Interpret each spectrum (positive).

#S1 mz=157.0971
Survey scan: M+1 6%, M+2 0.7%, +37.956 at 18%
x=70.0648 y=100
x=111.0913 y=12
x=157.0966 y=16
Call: C7H13N2O2+; most likely C7H12N2O2 as [M+H]+. No structure assigned. Class: Carboxylic acids and derivatives. Confidence 0.90. RT 7.0 min. CE 35.
Peak formulas, by exact mass: 157.0966 precursor | 111.0913 C6H11N2+ (CH2O2 lost) | 70.0648 C4H8N+ (C3H5NO2 lost)
Candidates for C7H12N2O2 [M+H]+, with the chance of each: 4-Homoectoine, CC1=NCCCC(C(=O)O)N1 0.16 | something else 0.84

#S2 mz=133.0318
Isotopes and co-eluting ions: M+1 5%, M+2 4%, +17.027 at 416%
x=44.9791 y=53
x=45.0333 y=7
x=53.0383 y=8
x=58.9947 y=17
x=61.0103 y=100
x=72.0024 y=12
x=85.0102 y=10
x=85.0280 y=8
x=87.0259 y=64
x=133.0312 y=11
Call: C5H9O2S+; most likely C5H8O2S as [M+H]+. No structure assigned. Confidence 0.96. RT 7.0 min. CE 35.
Peak formulas, by exact mass: 133.0312 precursor | 87.0259 C4H7S+ (CH2O2 lost) | 85.0280 C4H5O2+ (CH4S lost) | 85.0102 C4H5S+ (CH4O2 lost) | 61.0103 C2H5S+ (C3H4O2 lost) | 58.9947 C2H3S+ (C3H6O2 lost) | 53.0383 C4H5+ (CH4O2S lost) | 45.0333 C2H5O+ (C3H4OS lost) | 44.9791 CHS+ (C4H8O2 lost)
Candidates for C5H8O2S [M+H]+, with the chance of each: 3-methylsulfanyloxolan-2-one, CSC1CCOC1=O 0.12 | something else 0.88

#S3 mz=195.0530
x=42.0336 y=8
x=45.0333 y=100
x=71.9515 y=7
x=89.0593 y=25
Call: The ion is C7H12KN2O2+. Another ion of the same compound would help confirm this. Confidence 0.92. RT 7.0 min. CE 35.
Peak formulas, by exact mass: 45.0333 C2H5O+ | 42.0336 C2H4N+

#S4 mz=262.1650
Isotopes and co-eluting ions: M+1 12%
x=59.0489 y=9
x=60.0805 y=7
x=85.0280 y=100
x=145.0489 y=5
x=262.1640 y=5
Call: [M+H]+ of CAR 5:0;O, C12H23NO5 (rule-based lipid annotation). RT 7.0 min. CE 35.
Peak formulas, by exact mass: 262.1640 precursor | 145.0489 C6H9O4+ | 85.0280 C4H5O2+ | 60.0805 C3H10N+ | 59.0489 C3H7O+

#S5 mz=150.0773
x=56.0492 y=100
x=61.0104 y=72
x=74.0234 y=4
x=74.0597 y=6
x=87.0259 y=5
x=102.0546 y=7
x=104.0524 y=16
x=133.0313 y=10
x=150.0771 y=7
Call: The ion is C6H8N5+. Possibly formed in the source. Confidence 0.96. RT 7.0 min. CE 35.
Peak formulas, by exact mass: 150.0771 precursor | 56.0492 C3H6N+ (C3H2N4 lost)

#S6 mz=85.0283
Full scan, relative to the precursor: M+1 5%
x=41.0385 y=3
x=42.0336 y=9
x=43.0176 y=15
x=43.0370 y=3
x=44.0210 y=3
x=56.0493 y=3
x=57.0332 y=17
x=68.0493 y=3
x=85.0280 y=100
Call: The ion is C4H5O2+. Possibly formed in the source. Confidence 0.98. RT 7.1 min. CE 35.
Peak formulas, by exact mass: 85.0280 precursor | 57.0332 C3H5O+ (CO lost) | 43.0176 C2H3O+ (C2H2O lost) | 41.0385 C3H5+ (CO2 lost)

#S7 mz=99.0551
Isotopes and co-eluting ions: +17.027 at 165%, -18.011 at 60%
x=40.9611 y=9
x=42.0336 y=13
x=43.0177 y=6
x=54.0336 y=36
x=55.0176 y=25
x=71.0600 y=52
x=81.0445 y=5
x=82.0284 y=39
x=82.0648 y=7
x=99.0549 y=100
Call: The ion is C4H7N2O+. Confidence 1.00. RT 7.1 min. CE 35.
Peak formulas, by exact mass: 99.0549 precursor | 82.0284 C4H4NO+ (NH3 lost) | 81.0445 C4H5N2+ (H2O lost) | 71.0600 C3H7N2+ (CO lost) | 55.0176 C3H3O+ (CH4N2 lost) | 54.0336 C3H4N+ (CH3NO lost) | 43.0177 C2H3O+ (C2H4N2 lost) | 42.0336 C2H4N+ (C2H3NO lost)

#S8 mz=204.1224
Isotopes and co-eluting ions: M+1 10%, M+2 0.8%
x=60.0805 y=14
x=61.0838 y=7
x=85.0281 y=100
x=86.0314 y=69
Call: The ion is C9H18NO4+. Class: Fatty Acyls. Confidence 1.00. RT 7.1 min. CE 35.
Peak formulas, by exact mass: 85.0281 C4H5O2+ | 60.0805 C3H10N+
Candidates for C9H18NO4 [M+H]+, with the chance of each: Acetylcarnitine, CC(=O)OC(CC(=O)O)C[N+](C)(C)C 0.30 | something else 0.70

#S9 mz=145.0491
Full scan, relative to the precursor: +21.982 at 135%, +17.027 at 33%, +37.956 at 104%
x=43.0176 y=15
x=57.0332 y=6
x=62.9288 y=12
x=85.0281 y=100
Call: The ion is C6H9O4+. Confidence 0.95. RT 7.1 min. CE 35.
Peak formulas, by exact mass: 85.0281 C4H5O2+ (C2H4O2 lost) | 57.0332 C3H5O+ (C3H4O3 lost) | 43.0176 C2H3O+

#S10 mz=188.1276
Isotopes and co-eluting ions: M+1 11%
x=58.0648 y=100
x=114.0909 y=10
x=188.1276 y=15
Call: The ion is C9H18NO3+. Confidence 0.99. RT 7.1 min. CE 35.
Peak formulas, by exact mass: 188.1276 precursor | 114.0909 C6H12NO+ (C3H6O2 lost) | 58.0648 C3H8N+

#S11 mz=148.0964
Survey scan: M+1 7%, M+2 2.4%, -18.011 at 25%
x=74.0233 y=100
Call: The ion is C6H14NO3+. Class: Carboxylic acids and derivatives. Confidence 1.00. RT 7.1 min. CE 35.
Peak formulas, by exact mass: 74.0233 C2H4NO2+ (C4H10O lost)

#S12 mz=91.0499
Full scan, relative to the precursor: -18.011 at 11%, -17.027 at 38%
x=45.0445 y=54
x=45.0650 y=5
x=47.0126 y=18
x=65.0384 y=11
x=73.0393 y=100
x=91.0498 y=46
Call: C2H7N2O2+; most likely C2H6N2O2 as [M+H]+. No structure assigned. Confidence 0.95. RT 7.2 min. CE 35.
Peak formulas, by exact mass: 91.0498 precursor | 73.0393 C2H5N2O+ (H2O lost) | 47.0126 CH3O2+ (CH4N2 lost)
Candidates for C2H6N2O2 [M+H]+, with the chance of each: 2-hydrazinylacetic acid, NNCC(=O)O 0.10 | 2,2-dihydroxyethanimidamide, N=C(N)C(O)O 0.04 | something else 0.86

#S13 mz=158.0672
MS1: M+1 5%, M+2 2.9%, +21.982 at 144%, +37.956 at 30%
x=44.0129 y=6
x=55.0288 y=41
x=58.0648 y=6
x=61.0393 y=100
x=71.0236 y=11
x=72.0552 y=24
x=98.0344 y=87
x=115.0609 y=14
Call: C4H8N5O2+; most likely C4H7N5O2 as [M+H]+. No structure assigned. Confidence 0.99. RT 7.2 min. CE 35.
Peak formulas, by exact mass: 98.0344 C3H4N3O+ (CH4N2O lost) | 71.0236 C2H3N2O+ (C2H5N3O lost) | 55.0288 C2H3N2+ | 44.0129 CH2NO+
Candidates for C4H7N5O2 [M+H]+, with the chance of each: NC(=O)NC1N=CNC(=O)N1 (in silico) 0.10 | NC(=O)NC1NC(=O)N=C1N (in silico) 0.04 | O=C1NNC2NC(=O)NC2N1 (in silico) 0.03 | something else 0.83

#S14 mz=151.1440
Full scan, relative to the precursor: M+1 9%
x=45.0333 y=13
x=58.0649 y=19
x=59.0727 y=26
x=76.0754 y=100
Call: The ion is C6H19N2O2+. Class: Organonitrogen compounds. Confidence 1.00. RT 7.2 min. CE 35.
Peak formulas, by exact mass: 76.0754 C3H10NO+ (C3H9NO lost) | 58.0649 C3H8N+ (C3H11NO2 lost) | 45.0333 C2H5O+

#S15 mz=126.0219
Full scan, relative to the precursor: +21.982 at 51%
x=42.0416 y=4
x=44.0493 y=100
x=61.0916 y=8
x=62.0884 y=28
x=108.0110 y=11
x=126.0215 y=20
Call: [M+H]+ of C2H7NO3S: Taurine, NCCS(=O)(=O)O. Class: Organic sulfonic acids and derivatives. Confidence 0.97. RT 7.4 min. CE 35.
Peak formulas, by exact mass: 126.0215 precursor | 108.0110 C2H6NO2S+ (H2O lost) | 44.0493 C2H6N+ (H2O3S lost)
Candidates for C2H7NO3S [M+H]+, with the chance of each: Taurine, NCCS(=O)(=O)O 0.97 | something else 0.03

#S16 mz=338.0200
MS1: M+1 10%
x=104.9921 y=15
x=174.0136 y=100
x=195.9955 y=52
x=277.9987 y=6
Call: Not annotated. RT 7.4 min. CE 35.

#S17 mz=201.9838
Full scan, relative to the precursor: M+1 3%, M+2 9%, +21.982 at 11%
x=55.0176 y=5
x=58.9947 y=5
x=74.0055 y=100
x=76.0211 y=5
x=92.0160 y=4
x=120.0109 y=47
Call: Level 3: C3H7NO5S2 | [M+H]+ | Cysteine-S-sulfate or isomer | NC(CSS(=O)(=O)O)C(=O)O. Class: Carboxylic acids and derivatives. RT 7.6 min. CE 35.
Peak formulas, by exact mass: 120.0109 C3H6NO2S+ (H2O3S lost) | 92.0160 C2H6NOS+ | 74.0055 C2H4NS+ | 55.0176 C3H3O+

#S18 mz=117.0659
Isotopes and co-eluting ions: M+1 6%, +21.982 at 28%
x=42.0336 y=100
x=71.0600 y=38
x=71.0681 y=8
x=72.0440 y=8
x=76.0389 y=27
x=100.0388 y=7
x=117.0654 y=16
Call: C4H9N2O2+; most likely C4H8N2O2 as [M+H]+. No structure assigned. Class: Carboxylic acids and derivatives. Confidence 0.99. RT 7.7 min. CE 35.
Peak formulas, by exact mass: 117.0654 precursor | 100.0388 C4H6NO2+ (NH3 lost) | 76.0389 C2H6NO2+ (C2H3N lost) | 72.0440 C3H6NO+ (CH3NO lost) | 71.0600 C3H7N2+ (CH2O2 lost) | 42.0336 C2H4N+ (C2H5NO2 lost)
Candidates for C4H8N2O2 [M+H]+, with the chance of each: 2-(1-aminoethylideneamino)acetic acid, CC(N)=NCC(=O)O 0.47 | something else 0.53

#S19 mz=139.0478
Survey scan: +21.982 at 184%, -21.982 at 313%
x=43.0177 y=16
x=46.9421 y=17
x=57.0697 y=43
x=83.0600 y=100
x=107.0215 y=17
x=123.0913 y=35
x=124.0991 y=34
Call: C4H8N2NaO2+; most likely C4H8N2O2 as [M+Na]+. No structure assigned. Class: Carboxylic acids and derivatives. Another ion of the same compound would help confirm this. Confidence 0.92. RT 7.7 min. CE 35.
Peak formulas, by exact mass: 107.0215 C3H4N2NaO+ (CH4O lost) | 43.0177 C2H3O+ (C2H5N2NaO lost)

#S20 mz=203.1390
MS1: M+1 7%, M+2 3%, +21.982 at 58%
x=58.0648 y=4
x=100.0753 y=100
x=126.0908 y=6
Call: The ion is C9H19N2O3+. Class: Carboxylic acids and derivatives. Confidence 1.00. RT 7.7 min. CE 35.
Peak formulas, by exact mass: 126.0908 C7H12NO+ (C2H7NO2 lost) | 100.0753 C5H10NO+ | 58.0648 C3H8N+

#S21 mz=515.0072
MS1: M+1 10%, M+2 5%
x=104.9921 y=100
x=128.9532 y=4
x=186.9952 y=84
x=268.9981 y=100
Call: No annotation. RT 7.8 min. CE 35.

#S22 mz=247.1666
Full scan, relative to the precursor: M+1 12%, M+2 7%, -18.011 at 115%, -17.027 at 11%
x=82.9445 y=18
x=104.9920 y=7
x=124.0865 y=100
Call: The ion is C12H19N6+. Confidence 0.98. RT 7.8 min. CE 35.
Peak formulas, by exact mass: 124.0865 C6H10N3+

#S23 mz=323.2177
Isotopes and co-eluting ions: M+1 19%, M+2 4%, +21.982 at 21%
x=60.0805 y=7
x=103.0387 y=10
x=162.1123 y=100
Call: The ion is C14H31N2O6+. Confidence 1.00. RT 7.9 min. CE 35.
Peak formulas, by exact mass: 162.1123 C7H16NO3+ | 103.0387 C4H7O3+ | 60.0805 C3H10N+

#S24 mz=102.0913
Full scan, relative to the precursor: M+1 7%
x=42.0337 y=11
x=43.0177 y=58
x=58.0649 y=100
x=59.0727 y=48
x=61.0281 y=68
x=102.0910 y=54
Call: The ion is C5H12NO+. Possibly formed in the source. Confidence 1.00. RT 7.9 min. CE 35.
Peak formulas, by exact mass: 102.0910 precursor | 58.0649 C3H8N+ (C2H4O lost) | 43.0177 C2H3O+ (C3H9N lost) | 42.0337 C2H4N+ (C3H8O lost)

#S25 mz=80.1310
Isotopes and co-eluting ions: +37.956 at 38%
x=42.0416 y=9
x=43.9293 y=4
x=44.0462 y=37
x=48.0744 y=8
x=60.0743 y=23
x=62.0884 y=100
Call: Not annotated. RT 8.0 min. CE 35.

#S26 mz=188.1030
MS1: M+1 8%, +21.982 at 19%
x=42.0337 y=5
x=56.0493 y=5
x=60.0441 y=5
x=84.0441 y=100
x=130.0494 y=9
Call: C7H14N3O3+; most likely C7H13N3O3 as [M+H]+. No structure assigned. Class: Carboxylic acids and derivatives. Confidence 0.97. RT 8.0 min. CE 35.
Peak formulas, by exact mass: 130.0494 C5H8NO3+ (C2H6N2 lost) | 84.0441 C4H6NO+ | 60.0441 C2H6NO+ | 56.0493 C3H6N+ | 42.0337 C2H4N+
Candidates for C7H13N3O3 [M+H]+, with the chance of each: CC(=N)NC(=O)CCC(N)C(=O)O (in silico) 0.16 | 5-amino-2-(1-aminoethylideneamino)-5-oxopentanoic acid, CC(N)=NC(CCC(N)=O)C(=O)O 0.06 | N-acetyl-2-aminopentanediamide, CC(=O)NC(=O)C(N)CCC(N)=O 0.05 | CC(=O)NC(CCC(=N)N)C(=O)O (in silico) 0.04 | something else 0.69

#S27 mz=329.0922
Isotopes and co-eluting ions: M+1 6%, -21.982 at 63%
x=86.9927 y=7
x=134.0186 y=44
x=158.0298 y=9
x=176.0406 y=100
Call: Unassigned. RT 8.0 min. CE 35.

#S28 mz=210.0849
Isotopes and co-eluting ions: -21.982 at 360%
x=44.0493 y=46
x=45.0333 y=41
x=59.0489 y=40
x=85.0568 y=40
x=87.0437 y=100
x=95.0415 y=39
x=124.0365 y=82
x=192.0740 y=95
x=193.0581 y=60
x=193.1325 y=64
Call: C7H13N3NaO3+; most likely C7H13N3O3 as [M+Na]+. No structure assigned. Class: Carboxylic acids and derivatives. Another ion of the same compound would help confirm this. Confidence 0.90. RT 8.0 min. CE 35.
Peak formulas, by exact mass: 193.0581 C7H10N2NaO3+ (NH3 lost) | 192.0740 C7H11N3NaO2+ (H2O lost) | 124.0365 C4H7NNaO2+ (C3H6N2O lost) | 87.0437 C4H7O2+ | 59.0489 C3H7O+ | 45.0333 C2H5O+ | 44.0493 C2H6N+

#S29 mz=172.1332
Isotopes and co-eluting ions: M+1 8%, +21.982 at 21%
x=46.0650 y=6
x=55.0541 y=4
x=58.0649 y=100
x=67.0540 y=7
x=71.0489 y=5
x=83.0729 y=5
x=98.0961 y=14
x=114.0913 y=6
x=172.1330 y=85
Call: The ion is C9H18NO2+. Confidence 0.99. RT 8.1 min. CE 35.
Peak formulas, by exact mass: 172.1330 precursor | 114.0913 C6H12NO+ (C3H6O lost) | 98.0961 C6H12N+ (C3H6O2 lost) | 71.0489 C4H7O+ | 67.0540 C5H7+ | 58.0649 C3H8N+ | 55.0541 C4H7+ | 46.0650 C2H8N+

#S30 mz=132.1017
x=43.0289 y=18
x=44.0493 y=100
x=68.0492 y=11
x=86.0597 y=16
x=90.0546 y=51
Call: C6H14NO2+; most likely C6H13NO2 as [M+H]+. No structure assigned. Class: Carboxylic acids and derivatives. Confidence 0.97. RT 8.1 min. CE 35.
Peak formulas, by exact mass: 90.0546 C3H8NO2+ (C3H6 lost) | 86.0597 C4H8NO+ (C2H6O lost) | 68.0492 C4H6N+ (C2H8O2 lost) | 44.0493 C2H6N+ (C4H8O2 lost)
Candidates for C6H13NO2 [M+H]+, with the chance of each: 2-(propan-2-ylamino)propanoic acid, CC(C)NC(C)C(=O)O 0.18 | Leucine, CC(C)CC(N)C(=O)O 0.04 | something else 0.78

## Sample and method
Source: Homo sapiens
Instrument: Thermo Orbitrap Fusion Lumos Tribrid
Method: HILIC positive
Time: day 28 after CAR T infusion
Treatment: CD19 CAR T cell therapy
Clinical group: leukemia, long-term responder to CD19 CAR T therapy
Material: bone marrow serum
Sample metadata: outcome: Long-term responders
Dataset: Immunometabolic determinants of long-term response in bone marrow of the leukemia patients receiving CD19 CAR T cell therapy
